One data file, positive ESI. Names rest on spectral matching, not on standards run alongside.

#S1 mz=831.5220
m/z 174.1126 intensiteit 100 C8H16NO3+
m/z 101.0601 intensiteit 52 C5H9O2+
m/z 83.0497 intensiteit 42 C5H7O+
m/z 142.1228 intensiteit 25 C8H16NO+
m/z 145.0860 intensiteit 21 C7H13O3+
m/z 88.0762 intensiteit 21 C4H10NO+
m/z 98.0967 intensiteit 12 C6H12N+
m/z 127.0757 intensiteit 12 C7H11O2+
m/z 175.1161 intensiteit 10
m/z 132.1019 intensiteit 9 C6H14NO2+
ID: Composition C42H75N2O14+; not identified further. Class: Organooxygen compounds. (p = 1.00). Elutes at 236 s.

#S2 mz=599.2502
m/z 599.2504 intensiteit 100 C26H32FN10O6+ (precursor)
m/z 466.1763 intensiteit 21 C21H21FN9O3+ loss of C5H11NO3
m/z 555.2238 intensiteit 19 C24H28FN10O5+ loss of C2H4O
m/z 471.1770 intensiteit 9
m/z 406.1555 intensiteit 8
m/z 234.1279 intensiteit 8 C17H16N+
m/z 581.2378 intensiteit 7 C26H30FN10O5+ loss of H2O
m/z 497.1968 intensiteit 6 C25H22FN10O+ loss of CH10O5
m/z 556.2304 intensiteit 5 C24H29FN10O5+•
m/z 394.1555 intensiteit 5
ID: Formula only (level 4): C26H31FN10O6, [M+H]+. Elutes at 276 s.

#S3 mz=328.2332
m/z 89.0603 intensiteit 100 C4H9O2+
m/z 133.0863 intensiteit 37 C6H13O3+ loss of C8H21NO4
m/z 218.2542 intensiteit 16
m/z 283.1736 intensiteit 8
m/z 74.0971 intensiteit 6
m/z 177.1126 intensiteit 5 C8H17O4+ loss of C6H17NO3
m/z 83.0495 intensiteit 5 C5H7O+
m/z 134.0105 intensiteit 4
m/z 84.9912 intensiteit 3
ID: C14H34NO7+; most likely C14H30O7 as [M+NH4]+. No structure assigned. (p = 0.92). Elutes at 139 s.

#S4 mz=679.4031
m/z 679.4025 intensiteit 100 C35H60NaO11+ (precursor)
m/z 661.3923 intensiteit 33 C35H58NaO10+ loss of H2O
m/z 461.2873 intensiteit 16 C25H42NaO6+
m/z 479.2970 intensiteit 9
m/z 662.3944 intensiteit 9
m/z 465.2829 intensiteit 8 C24H42NaO7+
m/z 447.2721 intensiteit 8 C24H40NaO6+
m/z 151.0754 intensiteit 7 C9H11O2+
m/z 288.0501 intensiteit 7
m/z 123.0806 intensiteit 6 C8H11O+
ID: C35H60NaO11+; most likely C35H60O11 as [M+Na]+. No structure assigned. Class: Fatty Acyls. (p = 0.96). Elutes at 631 s.

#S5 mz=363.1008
m/z 257.0586 intensiteit 100 C10H13N2O4S+ loss of C7H6O
m/z 91.0547 intensiteit 37 C7H7+
m/z 204.0880 intensiteit 26 C8H14NO5+ loss of C9H5NS
m/z 154.0318 intensiteit 25 C7H8NOS+
m/z 106.0655 intensiteit 24 C7H8N+
m/z 158.0269 intensiteit 22 C6H8NO2S+
m/z 331.0746 intensiteit 20 C16H15N2O4S+ loss of CH4O
m/z 114.0553 intensiteit 20 C5H8NO2+
m/z 202.0692 intensiteit 20 C12H12NS+ loss of C5H7NO5
m/z 153.0662 intensiteit 20 C7H9N2O2+
ID: C17H19N2O5S+; most likely C17H18N2O5S as [M+H]+. No structure assigned. (p = 0.96). Elutes at 178 s.

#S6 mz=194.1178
m/z 89.0602 intensiteit 100
m/z 194.1176 intensiteit 56 C11H16NO2+ (precursor)
m/z 135.0442 intensiteit 50 C8H7O2+ loss of C3H9N
m/z 58.0659 intensiteit 14 C3H8N+ loss of C8H8O2
m/z 133.0863 intensiteit 14
m/z 166.9458 intensiteit 7
m/z 141.9703 intensiteit 5
m/z 107.0706 intensiteit 5
m/z 170.9975 intensiteit 5
m/z 136.0476 intensiteit 4
ID: Composition C11H16NO2+; not identified further. (p = 0.93). Elutes at 80 s.
Chance of each structure for C11H16NO2 [M]+: (4-carboxyphenyl)methyl-trimethylazanium, C[N+](C)(C)Cc1ccc(C(=O)O)cc1: 10%; something else: 90%

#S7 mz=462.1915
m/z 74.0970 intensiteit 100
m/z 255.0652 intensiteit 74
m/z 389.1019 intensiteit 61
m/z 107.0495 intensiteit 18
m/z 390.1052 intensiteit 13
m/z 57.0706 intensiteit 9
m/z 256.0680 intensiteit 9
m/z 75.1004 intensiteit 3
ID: Unknown. Elutes at 486 s.

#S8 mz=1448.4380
m/z 100.1125 intensiteit 100 C6H14N+
m/z 242.0811 intensiteit 13
m/z 1115.3010 intensiteit 13
m/z 1087.2902 intensiteit 9
m/z 329.0766 intensiteit 8
m/z 100.0760 intensiteit 8 C5H10NO+
m/z 303.0975 intensiteit 6
m/z 240.0658 intensiteit 6
m/z 215.0711 intensiteit 5
m/z 1116.2754 intensiteit 5
ID: C66H76Cl2N9O24+; most likely C66H75Cl2N9O24 as [M+H]+. No structure assigned. (p = 1.00). Elutes at 121 s.
Chance of each structure for C66H75Cl2N9O24 [M+H]+: chloroorienticin B, CNC(CC(C)C)C(=O)NC1C(O)=NC(CC(N)=O)C(O)=NC2C(O)=NC3C(O)=NC(C(O)=NC(C(=O)O)c4cc(O)cc(O)c4-c4cc3ccc4O)C(OC3CC(C)(N)C(O)C(C)O3)c3ccc(c(Cl)c3)Oc3cc2cc(c3OC2OC(CO)C(O)C(O)C2O)Oc2ccc(cc2Cl)C1O: 10%; CNC(CC(C)C)C(=O)NC1C(=O)NC(CC(N)=O)C(=O)NC2C(=O)NC3C(=O)NC(C(=O)NC(C(=O)O)c4cc(O)cc(O)c4-c4cc3ccc4O)C(O)c3ccc(c(Cl)c3)Oc3cc2cc(c3OC2OC(CO)C(O)C(O)C2OC2CC(C)(N)C(C)C(O)O2)Oc2ccc(cc2Cl)C1O: 6%; CNC(CC(C)C)C(=O)NC1C(=O)NC(CC(N)=O)C(=O)NC2C(=O)NC3C(=O)NC(C(=O)NC(C(=O)O)c4cc(O)cc(O)c4-c4cc3ccc4O)C(O)c3ccc(c(Cl)c3)Oc3cc2cc(c3OC2OC(CO)C(O)C(O)C2OC2OC(C)C(C)(N)CC2O)Oc2ccc(cc2Cl)C1O: 5%; CNC(CC(C)C)C(=O)NC1C(=O)NC(C(N)=O)CC(=O)NC2C(=O)NC3C(=O)NC(C(=O)NC(C(=O)O)c4cc(O)cc(O)c4-c4cc3ccc4O)C(O)c3ccc(c(Cl)c3)Oc3cc2cc(c3OC2OC(CO)C(O)C(O)C2OC2CC(C)(N)C(O)C(C)O2)Oc2ccc(cc2Cl)C1O: 5%; something else: 74%

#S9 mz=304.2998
m/z 304.2997 intensiteit 100 C21H38N+ (precursor)
m/z 80.0500 intensiteit 44 C5H6N+
m/z 129.9876 intensiteit 11
m/z 90.9771 intensiteit 8
m/z 57.0706 intensiteit 8 C4H9+
m/z 216.8412 intensiteit 6
m/z 62.9823 intensiteit 6
m/z 223.1694 intensiteit 5
m/z 71.0860 intensiteit 4 C5H11+
m/z 91.0545 intensiteit 4 C7H7+
ID: Composition C21H38N+; not identified further. Class: Pyridines and derivatives. (p = 0.99). Elutes at 647 s.

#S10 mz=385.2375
m/z 385.2371 intensiteit 100 C24H33O4+ (precursor)
m/z 107.0859 intensiteit 51 C8H11+
m/z 367.2274 intensiteit 50 C24H31O3+ loss of H2O
m/z 161.1324 intensiteit 47 C12H17+
m/z 147.1166 intensiteit 46 C11H15+
m/z 145.1014 intensiteit 42 C11H13+
m/z 74.0971 intensiteit 42
m/z 159.1169 intensiteit 41 C12H15+
m/z 349.2158 intensiteit 39
m/z 81.0704 intensiteit 38 C6H9+
ID: C24H33O4+; most likely C24H32O4 as [M+H]+. No structure assigned. Class: Steroids and steroid derivatives. (p = 0.93). Elutes at 525 s.
Chance of each structure: Resibufogenin, CC12CCC(O)CC1CCC1C2CCC2(C)C(c3ccc(=O)oc3)CC3OC312 as [M+H]+: 28%; CC12CCC(O)CC1CCC1C2CCC2(C)C(C34C=CC(=O)OC3O4)CCC12O as [M+H-H2O]+: 6%; CC12CCC(O)CC1CCC1C2CCC2(C)C(O)(c3ccc(=O)oc3)CCC12O as [M+H-H2O]+: 6%; CC1CC2C(CCC3CC(O)CCC32C)C23OC2CC(c2ccc(=O)oc2)C13 as [M+H]+: 4%; something else: 56%

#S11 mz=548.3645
m/z 89.0602 intensiteit 100 C4H9O2+
m/z 133.0861 intensiteit 67 C6H13O3+
m/z 177.1123 intensiteit 16 C8H17O4+
m/z 87.0445 intensiteit 9 C4H7O2+
m/z 364.1505 intensiteit 6
m/z 411.9393 intensiteit 5
m/z 189.1821 intensiteit 5
m/z 177.0828 intensiteit 5
ID: C24H54NO12+; most likely C24H50O12 as [M+NH4]+. No structure assigned. Class: Organooxygen compounds. (p = 0.93). Elutes at 213 s.
Chance of each structure for C24H50O12 [M+NH4]+: CCOCCOCCOCCOCCOCCOCCOCCOCCOCCOCCOCCO (in silico): 13%; something else: 87%

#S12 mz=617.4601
m/z 617.4620 intensiteit 100 C32H66NaO9+ (precursor)
m/z 125.0963 intensiteit 23 C8H13O+
m/z 149.0959 intensiteit 20 C10H13O+
m/z 107.0859 intensiteit 16 C8H11+
m/z 74.0971 intensiteit 15
m/z 123.0806 intensiteit 7 C8H11O+
m/z 64.9782 intensiteit 7
m/z 139.0754 intensiteit 6 C8H11O2+
m/z 95.0859 intensiteit 6 C7H11+
m/z 109.1014 intensiteit 5 C8H13+
ID: C32H66NaO9+; most likely C32H66O9 as [M+Na]+. No structure assigned. Class: Organooxygen compounds. This ion alone may not settle the call. (p = 0.90). Elutes at 681 s.

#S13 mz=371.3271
m/z 268.2634 intensiteit 100 C17H34NO+ loss of C4H9NO2
m/z 74.0970 intensiteit 21 C4H12N+
m/z 269.2668 intensiteit 16
m/z 89.0602 intensiteit 9
m/z 219.8278 intensiteit 7
m/z 57.0706 intensiteit 5 C4H9+
m/z 303.3357 intensiteit 3
m/z 211.2063 intensiteit 3
m/z 285.0105 intensiteit 3
m/z 280.8125 intensiteit 3
ID: Composition C21H43N2O3+; not identified further. (p = 1.00). Elutes at 540 s.

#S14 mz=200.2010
m/z 200.2010 intensiteit 100 C12H26NO+ (precursor)
m/z 74.0970 intensiteit 13 C4H12N+ loss of C8H14O
m/z 88.0762 intensiteit 7 C4H10NO+ loss of C8H16
m/z 128.9508 intensiteit 5
m/z 102.0918 intensiteit 5 C5H12NO+ loss of C7H14
m/z 57.0706 intensiteit 5 C4H9+ loss of C8H17NO
m/z 100.0761 intensiteit 4 C5H10NO+ loss of C7H16
m/z 146.9615 intensiteit 3
m/z 116.1073 intensiteit 3 C6H14NO+ loss of C6H12
m/z 71.0861 intensiteit 2 C5H11+ loss of C7H15NO
ID: C12H26NO+; most likely C12H25NO as [M+H]+. No structure assigned. (p = 0.95). Elutes at 582 s.

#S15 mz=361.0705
m/z 346.0471 intensiteit 100
m/z 361.0705 intensiteit 87 C21H13O6+ (precursor)
m/z 347.0504 intensiteit 20
m/z 333.0756 intensiteit 6 C20H13O5+ loss of CO
m/z 145.0285 intensiteit 4 C9H5O2+
m/z 135.0441 intensiteit 4
m/z 315.0652 intensiteit 2
m/z 121.0651 intensiteit 2
m/z 287.0705 intensiteit 2
m/z 318.0506 intensiteit 2
ID: Composition C21H13O6+; not identified further. May be an in-source fragment. (p = 0.97). Elutes at 289 s.

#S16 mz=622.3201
m/z 622.3201 intensiteit 100 C30H49NNaO11+ (precursor)
m/z 562.2991 intensiteit 10 C28H45NNaO9+ loss of C2H4O2
m/z 431.2036 intensiteit 9 C22H32NaO7+ loss of C8H17NO4
m/z 449.2140 intensiteit 8
m/z 88.0764 intensiteit 3 C4H10NO+
m/z 116.0710 intensiteit 3 C5H10NO2+
m/z 174.1128 intensiteit 3 C8H16NO3+
m/z 604.3104 intensiteit 3 C30H47NNaO10+ loss of H2O
m/z 577.2631 intensiteit 2 C28H42NaO11+ loss of C2H7N
m/z 389.1937 intensiteit 2 C20H30NaO6+
ID: C30H49NNaO11+; most likely C30H49NO11 as [M+Na]+. No structure assigned. (p = 0.95). Elutes at 249 s.

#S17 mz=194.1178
m/z 194.1176 intensiteit 100 C11H16NO2+ (precursor)
m/z 135.0442 intensiteit 89 C8H7O2+ loss of C3H9N
m/z 58.0658 intensiteit 26 C3H8N+ loss of C8H8O2
m/z 89.0600 intensiteit 12
m/z 169.9738 intensiteit 10
m/z 141.9703 intensiteit 10
m/z 170.9734 intensiteit 9
m/z 136.0472 intensiteit 8
m/z 177.0910 intensiteit 7 C11H13O2+ loss of NH3
m/z 149.0958 intensiteit 7 C10H13O+ loss of CH3NO
ID: C11H16NO2+; most likely C11H15NO2 as [M+H]+. No structure assigned. (p = 0.91). Elutes at 260 s.

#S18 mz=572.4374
m/z 89.0602 intensiteit 100 C4H9O2+
m/z 133.0861 intensiteit 40 C6H13O3+
m/z 71.0862 intensiteit 25 C5H11+
m/z 85.1017 intensiteit 23 C6H13+
m/z 57.0706 intensiteit 22 C4H9+
m/z 74.0969 intensiteit 9
m/z 177.1124 intensiteit 9 C8H17O4+
m/z 73.0655 intensiteit 9 C4H9O+
m/z 87.0444 intensiteit 8 C4H7O2+
m/z 117.0911 intensiteit 5 C6H13O2+
ID: Composition C28H62NO10+; not identified further. Class: Organooxygen compounds. (p = 1.00). Elutes at 594 s.

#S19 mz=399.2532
m/z 107.0859 intensiteit 100 C8H11+
m/z 109.0652 intensiteit 82 C7H9O+
m/z 111.0808 intensiteit 76 C7H11O+
m/z 145.1012 intensiteit 61 C11H13+
m/z 147.1170 intensiteit 61 C11H15+
m/z 83.0861 intensiteit 56 C6H11+
m/z 93.0704 intensiteit 56 C7H9+
m/z 119.0858 intensiteit 51 C9H11+
m/z 83.0498 intensiteit 45 C5H7O+
m/z 213.1273 intensiteit 44 C15H17O+ loss of C10H18O3
ID: Composition C25H35O4+; not identified further. (p = 0.99). Elutes at 587 s.

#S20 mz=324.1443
m/z 111.0444 intensiteit 100 C6H7O2+
m/z 163.1078 intensiteit 26
m/z 200.0918 intensiteit 14 C9H14NO4+ loss of C7H8O2
m/z 125.0599 intensiteit 12 C7H9O2+ loss of C9H13NO4
m/z 182.0813 intensiteit 11 C9H12NO3+ loss of C7H10O3
m/z 324.1442 intensiteit 11 C16H22NO6+ (precursor)
m/z 306.1336 intensiteit 8 C16H20NO5+ loss of H2O
m/z 112.0480 intensiteit 6
m/z 162.0763 intensiteit 6 C6H12NO4+ loss of C10H10O2
m/z 144.0656 intensiteit 4 C6H10NO3+ loss of C10H12O3
ID: Tentative composition C16H22NO6+. (p = 0.70). Elutes at 181 s.

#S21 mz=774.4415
m/z 774.4414 intensiteit 100 C41H61N5NaO8+ (precursor)
m/z 543.2945 intensiteit 17
m/z 614.3303 intensiteit 8
m/z 396.2242 intensiteit 5 C18H30N5O5+
m/z 86.0464 intensiteit 4
m/z 544.2999 intensiteit 4
m/z 756.4341 intensiteit 4 C41H59N5NaO7+ loss of H2O
m/z 486.2920 intensiteit 4
m/z 373.2091 intensiteit 3 C16H29N4O6+
m/z 656.3781 intensiteit 3 C36H51N5NaO5+ loss of C5H10O3
ID: C41H61N5NaO8+; most likely C41H61N5O8 as [M+Na]+. No structure assigned. Class: Carboxylic acids and derivatives. (p = 0.97). Elutes at 419 s.

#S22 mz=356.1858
m/z 283.0963 intensiteit 100 C17H15O4+ loss of C4H11N
m/z 74.0970 intensiteit 90 C4H12N+
m/z 69.0342 intensiteit 42 C4H5O+
m/z 165.0548 intensiteit 36 C9H9O3+ loss of C12H17NO
m/z 217.0082 intensiteit 27
m/z 284.0997 intensiteit 16
m/z 287.0484 intensiteit 14
m/z 255.0656 intensiteit 11 C15H11O4+ loss of C6H15N
m/z 91.0581 intensiteit 10
m/z 57.0704 intensiteit 9 C4H9+
ID: Composition C21H26NO4+; not identified further. (p = 0.98). Elutes at 496 s.

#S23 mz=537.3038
m/z 537.3041 intensiteit 100 C27H46NaO9+ (precursor)
m/z 393.2248 intensiteit 79 C20H34NaO6+ loss of C7H12O3
m/z 375.2131 intensiteit 14
m/z 394.2270 intensiteit 13
m/z 74.0967 intensiteit 4
ID: C27H46NaO9+; most likely C27H46O9 as [M+Na]+. No structure assigned. (p = 0.99). Elutes at 420 s.
Chance of each structure for C27H46O9 [M+Na]+: CCC1CC(C)C(O)C=CC=CCC(C)OC(=O)CC(O)C(OC)C1OC1CC(C)(O)C(O)C(C)O1: 20%; something else: 80%

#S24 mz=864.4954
m/z 174.1127 intensiteit 100 C8H16NO3+
m/z 101.0601 intensiteit 46 C5H9O2+
m/z 83.0497 intensiteit 31 C5H7O+
m/z 145.0858 intensiteit 19 C7H13O3+
m/z 88.0761 intensiteit 16 C4H10NO+
m/z 156.1022 intensiteit 11 C8H14NO2+
m/z 132.1019 intensiteit 9 C6H14NO2+
m/z 98.0967 intensiteit 9 C6H12N+
m/z 175.1162 intensiteit 9
m/z 127.0759 intensiteit 8 C7H11O2+
ID: C42H74NO17+; most likely C42H73NO17 as [M+H]+. No structure assigned. (p = 0.97). Elutes at 320 s.

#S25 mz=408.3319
m/z 89.0602 intensiteit 100
m/z 74.0970 intensiteit 90
m/z 73.0290 intensiteit 42 C3H5O2+
m/z 57.0705 intensiteit 36 C4H9+
m/z 216.7794 intensiteit 35
m/z 133.0858 intensiteit 30
m/z 71.0862 intensiteit 19 C5H11+
m/z 85.1016 intensiteit 18 C6H13+
m/z 75.1003 intensiteit 16
m/z 195.1226 intensiteit 16 C8H19O5+
ID: Composition C21H46NO6+; not identified further. (p = 0.98). Elutes at 650 s.

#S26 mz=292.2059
m/z 141.0698 intensiteit 100 C11H9+ (*Cc1cccc2ccccc12)
m/z 93.0703 intensiteit 13 C7H9+ loss of C14H17N
m/z 142.0732 intensiteit 10
m/z 91.0547 intensiteit 2 C7H7+ benzyl/tropylium
m/z 292.2059 intensiteit 2 C21H26N+ (precursor)
m/z 105.0703 intensiteit 2 C8H9+ loss of C13H17N
ID: Putatively Terbinafine (C21H25N, [M+H]+): CN(CC=CC#CC(C)(C)C)Cc1cccc2ccccc12. Class: Benzenoids > Naphthalenes. Elutes at 395 s.

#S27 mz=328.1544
m/z 255.0653 intensiteit 100 C15H11O4+ loss of C4H11N
m/z 74.0971 intensiteit 56
m/z 299.0002 intensiteit 12
m/z 312.9789 intensiteit 11
m/z 256.0690 intensiteit 10
m/z 57.0706 intensiteit 6 C4H9+
m/z 253.0490 intensiteit 5
m/z 303.3357 intensiteit 4
m/z 89.0600 intensiteit 3
m/z 313.9811 intensiteit 3
ID: Composition C19H22NO4+; not identified further. (p = 0.96). Elutes at 337 s.

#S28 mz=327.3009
m/z 74.0971 intensiteit 100 C4H12N+
m/z 98.9847 intensiteit 66
m/z 89.0600 intensiteit 13
m/z 57.0705 intensiteit 8 C4H9+
m/z 133.0859 intensiteit 6
m/z 174.9930 intensiteit 5
m/z 109.1019 intensiteit 5 C8H13+
m/z 111.0109 intensiteit 4
m/z 90.9771 intensiteit 4
ID: Composition C19H39N2O2+; not identified further. (p = 0.99). Elutes at 523 s.

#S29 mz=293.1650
m/z 293.1647 intensiteit 100 C19H21N2O+ (precursor)
m/z 141.0702 intensiteit 51 C11H9+ loss of C8H12N2O
m/z 149.0236 intensiteit 12
m/z 144.0812 intensiteit 8 C10H10N+ loss of C9H11NO
m/z 93.0705 intensiteit 7 C7H9+
m/z 57.0708 intensiteit 7 C4H9+
m/z 275.1518 intensiteit 6
m/z 74.0973 intensiteit 6 C4H12N+
m/z 209.1081 intensiteit 6 C14H13N2+ loss of C5H8O
m/z 251.0328 intensiteit 5
ID: Composition C19H21N2O+; not identified further. (p = 0.97). Elutes at 260 s.

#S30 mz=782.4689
m/z 109.0651 intensiteit 100 C7H9O+
m/z 174.1123 intensiteit 36 C8H16NO3+
m/z 83.0497 intensiteit 22 C5H7O+
m/z 99.0809 intensiteit 11 C6H11O+
m/z 243.1587 intensiteit 8 C13H23O4+
m/z 71.0860 intensiteit 7 C5H11+
m/z 88.0760 intensiteit 7 C4H10NO+
m/z 110.0683 intensiteit 6
m/z 156.1018 intensiteit 5 C8H14NO2+
m/z 116.0709 intensiteit 4 C5H10NO2+
ID: Composition C41H68NO13+; not identified further. (p = 0.99). Elutes at 413 s.

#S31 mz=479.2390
m/z 237.0870 intensiteit 100 C11H13N2O4+
m/z 136.0393 intensiteit 78 C7H6NO2+
m/z 74.0969 intensiteit 44 C4H12N+
m/z 343.2209 intensiteit 37
m/z 191.0820 intensiteit 17 C10H11N2O2+
m/z 154.0502 intensiteit 9 C7H8NO3+
m/z 74.0606 intensiteit 9 C3H8NO+
m/z 238.0898 intensiteit 8
m/z 223.2304 intensiteit 7
m/z 155.1067 intensiteit 6 C9H15O2+
ID: C24H35N2O8+; most likely C24H34N2O8 as [M+H]+. No structure assigned. Class: Carboxylic acids and derivatives. (p = 0.97). Elutes at 612 s.

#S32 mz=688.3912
m/z 174.1125 intensiteit 100 C8H16NO3+
m/z 101.0600 intensiteit 48 C5H9O2+
m/z 83.0497 intensiteit 32 C5H7O+
m/z 88.0762 intensiteit 18 C4H10NO+
m/z 145.0865 intensiteit 13 C7H13O3+
m/z 132.1019 intensiteit 10 C6H14NO2+
m/z 127.0760 intensiteit 10 C7H11O2+
m/z 156.1024 intensiteit 9 C8H14NO2+
m/z 116.0710 intensiteit 9 C5H10NO2+
m/z 100.0763 intensiteit 7 C5H10NO+
ID: C34H58NO13+; most likely C34H57NO13 as [M+H]+. No structure assigned. Class: Organooxygen compounds. (p = 0.98). Elutes at 283 s.

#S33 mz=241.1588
m/z 241.1587 intensiteit 100 C17H21O+ (precursor)
m/z 145.1012 intensiteit 70 C11H13+ loss of C6H8O
m/z 223.1481 intensiteit 34 C17H19+ loss of H2O
m/z 157.1012 intensiteit 29 C12H13+ loss of C5H8O
m/z 169.1015 intensiteit 21 C13H13+ loss of C4H8O
m/z 105.0702 intensiteit 20 C8H9+ loss of C9H12O
m/z 143.0855 intensiteit 17 C11H11+ loss of C6H10O
m/z 181.1010 intensiteit 17 C14H13+ loss of C3H8O
m/z 97.0653 intensiteit 15 C6H9O+ loss of C11H12
m/z 195.1167 intensiteit 15 C15H15+ loss of C2H6O
ID: Composition C17H21O+; not identified further. (p = 1.00). Elutes at 240 s.

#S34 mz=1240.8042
m/z 1240.8060 intensiteit 100 C62H111KN11O12+ (precursor)
m/z 1128.7146 intensiteit 21 C55H99KN11O11+ loss of C7H12O
m/z 1129.7180 intensiteit 11 C59H98KN10O9+ loss of C3H13NO3
m/z 1100.7212 intensiteit 8 C54H99KN11O10+ loss of C8H12O2
m/z 1101.7189 intensiteit 5 C57H102KN6O12+ loss of C5H9N5
m/z 1222.7966 intensiteit 4 C62H109KN11O11+ loss of H2O
m/z 137.8626 intensiteit 4
m/z 1212.8115 intensiteit 4 C61H111KN11O11+ loss of CO
m/z 137.9742 intensiteit 3
m/z 848.5376 intensiteit 3
ID: C62H111KN11O12+; most likely C62H111N11O12 as [M+K]+. No structure assigned. (p = 1.00). Elutes at 647 s.

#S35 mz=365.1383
m/z 365.1382 intensiteit 100 C22H21O5+ (precursor)
m/z 335.0912 intensiteit 13 C20H15O5+ loss of C2H6
m/z 350.1141 intensiteit 7
m/z 347.1277 intensiteit 6 C22H19O4+ loss of H2O
m/z 349.1068 intensiteit 6 C21H17O5+ loss of CH4
m/z 191.0703 intensiteit 5 C11H11O3+ loss of C11H10O2
m/z 321.1123 intensiteit 4 C20H17O4+ loss of C2H4O
m/z 336.0949 intensiteit 3
m/z 187.0750 intensiteit 2 C12H11O2+ loss of C10H10O3
m/z 307.0966 intensiteit 2 C19H15O4+ loss of C3H6O
ID: Composition C22H21O5+; not identified further. Class: Isoflavonoids. May be an in-source fragment. (p = 1.00). Elutes at 549 s.

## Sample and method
Instrument: Q Exactive HF
Preparation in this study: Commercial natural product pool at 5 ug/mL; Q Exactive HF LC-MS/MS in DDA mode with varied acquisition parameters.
Method: DDA, isolation window setting 3
Dose: 5 ug/mL
Material: commercial natural products pool
Project: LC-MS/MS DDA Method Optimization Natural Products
Tags: Natural compounds, Parameters, DDA
Accession: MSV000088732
